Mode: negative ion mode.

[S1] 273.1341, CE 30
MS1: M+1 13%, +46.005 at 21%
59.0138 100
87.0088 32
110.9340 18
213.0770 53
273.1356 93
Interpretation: Peaks explained: 213.0770 C10H13O5-, 87.0088 C3H3O3-, 59.0138 C2H3O2-. Ion formula C13H21O6-; adduct and structure open. Confidence 0.99. tR 8.8 min.

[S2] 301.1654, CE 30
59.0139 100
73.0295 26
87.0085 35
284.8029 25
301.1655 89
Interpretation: Fragment formulas: 87.0085 C3H3O3-, 73.0295 C3H5O2-, 59.0139 C2H3O2-. Ion formula C15H25O6-; adduct and structure open. Confidence 0.99. tR 8.8 min.

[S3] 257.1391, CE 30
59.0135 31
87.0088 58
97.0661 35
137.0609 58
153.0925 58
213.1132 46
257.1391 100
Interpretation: Fragment formulas: 213.1132 C11H17O4-, 153.0925 C9H13O2-, 137.0609 C8H9O2-, 97.0661 C6H9O-, 87.0088 C3H3O3-, 59.0135 C2H3O2-. Ion formula C13H21O5-; adduct and structure open. Confidence 1.00. tR 8.8 min.

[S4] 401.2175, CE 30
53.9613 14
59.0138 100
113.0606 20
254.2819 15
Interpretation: Fragments: 113.0606 C6H9O2-, 59.0138 C2H3O2-. Ion formula C20H33O8-; adduct and structure open. Confidence 0.92. tR 8.8 min.

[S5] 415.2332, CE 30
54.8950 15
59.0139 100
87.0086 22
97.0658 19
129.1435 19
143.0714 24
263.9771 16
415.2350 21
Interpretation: Assigned ions: 143.0714 C7H11O3-, 97.0658 C6H9O-, 87.0086 C3H3O3-, 59.0139 C2H3O2-. Ion formula C21H35O8-; adduct and structure open. Confidence 0.98. tR 8.8 min.

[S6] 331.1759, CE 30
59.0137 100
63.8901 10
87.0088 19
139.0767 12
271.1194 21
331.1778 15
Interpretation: Fragments: 271.1194 C13H19O6-, 139.0767 C8H11O2-, 87.0088 C3H3O3-, 59.0137 C2H3O2-. Ion formula C16H27O7-; adduct and structure open. Confidence 0.98. tR 8.8 min.

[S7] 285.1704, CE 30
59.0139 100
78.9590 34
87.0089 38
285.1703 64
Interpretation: Fragment formulas: 87.0089 C3H3O3-, 59.0139 C2H3O2-. Ion formula C15H25O5-; adduct and structure open. Confidence 0.91. tR 8.8 min.

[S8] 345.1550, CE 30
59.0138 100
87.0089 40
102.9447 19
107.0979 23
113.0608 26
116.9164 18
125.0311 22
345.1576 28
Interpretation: Peaks explained: 87.0089 C3H3O3-, 59.0138 C2H3O2-. Ion formula C16H25O8-; adduct and structure open. Confidence 0.97. tR 8.8 min.

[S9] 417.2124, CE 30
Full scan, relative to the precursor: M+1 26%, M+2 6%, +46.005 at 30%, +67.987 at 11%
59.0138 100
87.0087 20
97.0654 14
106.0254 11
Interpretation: Assigned ions: 97.0654 C6H9O-, 87.0087 C3H3O3-, 59.0138 C2H3O2-. Ion formula C20H33O9-; adduct and structure open. Confidence 0.97. tR 8.8 min.

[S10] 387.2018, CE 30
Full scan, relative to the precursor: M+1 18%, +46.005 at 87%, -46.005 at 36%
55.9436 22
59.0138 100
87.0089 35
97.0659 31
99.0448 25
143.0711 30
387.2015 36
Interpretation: Peaks explained: 143.0711 C7H11O3-, 97.0659 C6H9O-, 87.0089 C3H3O3-, 59.0138 C2H3O2-. Ion formula C19H31O8-; adduct and structure open. Confidence 0.99. tR 8.8 min.

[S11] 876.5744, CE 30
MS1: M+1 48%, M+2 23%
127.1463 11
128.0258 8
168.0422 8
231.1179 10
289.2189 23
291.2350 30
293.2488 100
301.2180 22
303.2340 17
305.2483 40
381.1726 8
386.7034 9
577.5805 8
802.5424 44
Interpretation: Assigned ions: 305.2483 C20H33O2-, 301.2180 C20H29O2-, 293.2488 C19H33O2-, 231.1179 C18H15-. Level 3: PC 19:2_20:5 | C47H80NO8P | [M+CH3COO]-. tR 8.8 min.

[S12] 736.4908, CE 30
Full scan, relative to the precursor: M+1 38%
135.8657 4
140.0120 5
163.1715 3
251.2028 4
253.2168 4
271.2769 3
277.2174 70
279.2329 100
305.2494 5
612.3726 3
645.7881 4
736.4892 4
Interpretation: Fragments: 305.2494 C20H33O2-, 279.2329 C18H31O2-, 277.2174 C18H29O2-, 253.2168 C16H29O2-, 140.0120 C2H7NO4P-. Lipid: PE 18:2_18:3 (C41H72NO8P, [M-H]-). tR 8.8 min.

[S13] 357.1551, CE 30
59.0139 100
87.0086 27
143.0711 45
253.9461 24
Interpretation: Assigned ions: 143.0711 C7H11O3-, 87.0086 C3H3O3-, 59.0139 C2H3O2-. Ion formula C17H25O8-; adduct and structure open. Confidence 0.96. tR 8.8 min.

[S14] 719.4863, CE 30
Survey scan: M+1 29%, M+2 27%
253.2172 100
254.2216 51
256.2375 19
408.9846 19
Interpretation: C38H72O10P-; most likely C38H73O10P as [M-H]-. No structure assigned. Confidence 0.99. tR 8.8 min.

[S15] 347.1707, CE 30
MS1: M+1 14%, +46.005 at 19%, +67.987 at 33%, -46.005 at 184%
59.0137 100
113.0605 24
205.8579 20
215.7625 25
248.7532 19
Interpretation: Main product ions: 113.0605 C6H9O2-, 59.0137 C2H3O2-. Ion formula C16H27O8-; adduct and structure open. Confidence 0.94. tR 8.8 min.

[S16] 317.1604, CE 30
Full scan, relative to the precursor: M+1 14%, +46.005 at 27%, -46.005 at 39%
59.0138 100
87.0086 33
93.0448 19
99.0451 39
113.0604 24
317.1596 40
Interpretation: Fragment formulas: 99.0451 C5H7O2-, 59.0138 C2H3O2-. Ion formula C15H25O7-; adduct and structure open. Confidence 0.98. tR 8.8 min.

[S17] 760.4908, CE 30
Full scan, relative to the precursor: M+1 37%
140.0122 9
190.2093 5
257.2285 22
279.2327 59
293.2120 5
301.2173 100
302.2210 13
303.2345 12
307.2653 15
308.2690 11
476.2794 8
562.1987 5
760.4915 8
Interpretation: Main product ions: 301.2173 C20H29O2-, 279.2327 C18H31O2-. PE 18:2_20:5, C43H72NO8P, [M-H]-; phosphatidylethanolamine by its class-specific fragments. tR 8.8 min.

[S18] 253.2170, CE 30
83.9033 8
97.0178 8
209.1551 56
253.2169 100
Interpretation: Ion formula C16H29O2-; adduct and structure open. Possibly formed in the source. Confidence 1.00. tR 8.8 min.

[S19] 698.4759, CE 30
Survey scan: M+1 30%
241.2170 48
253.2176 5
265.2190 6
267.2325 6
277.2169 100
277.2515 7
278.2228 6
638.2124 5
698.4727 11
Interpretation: Peaks explained: 277.2169 C18H29O2-, 267.2325 C17H31O2-, 253.2176 C16H29O2-, 241.2170 C15H29O2-. C38H69NO8P-; most likely C38H70NO8P as [M-H]-. No structure assigned. Confidence 0.97. tR 8.8 min.

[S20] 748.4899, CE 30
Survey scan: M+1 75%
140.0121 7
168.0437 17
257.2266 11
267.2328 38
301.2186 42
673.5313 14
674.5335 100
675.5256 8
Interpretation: Peaks explained: 267.2328 C17H31O2-, 257.2266 C19H29-, 168.0437 C4H11NO4P-. Head-group and chain ions give phosphatidylethanolamine: PE 17:1_20:5, C42H72NO8P, [M-H]-. tR 8.8 min.

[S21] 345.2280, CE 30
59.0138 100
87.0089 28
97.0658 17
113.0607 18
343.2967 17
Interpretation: Peaks explained: 113.0607 C6H9O2-, 87.0089 C3H3O3-, 59.0138 C2H3O2-. Ion formula C18H33O6-; adduct and structure open. Confidence 0.95. tR 8.9 min.

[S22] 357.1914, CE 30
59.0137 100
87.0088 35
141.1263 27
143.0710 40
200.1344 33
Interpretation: Main product ions: 143.0710 C7H11O3-, 87.0088 C3H3O3-, 59.0137 C2H3O2-. Ion formula C18H29O7-; adduct and structure open. Confidence 0.91. tR 8.9 min.

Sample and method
Organism: Caenorhabditis elegans
Acquired on: Thermo Orbitrap ID-X Tribrid
Preparation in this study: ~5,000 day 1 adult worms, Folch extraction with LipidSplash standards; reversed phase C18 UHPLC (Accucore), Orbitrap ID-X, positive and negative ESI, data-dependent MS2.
Sample: time: day 1 adult; material: whole worms (day 1 adults); genotype: wild type; medium: NGM plates with OP50, 51 mM NaCl; method: negative mode lipidomics, C18
Dataset: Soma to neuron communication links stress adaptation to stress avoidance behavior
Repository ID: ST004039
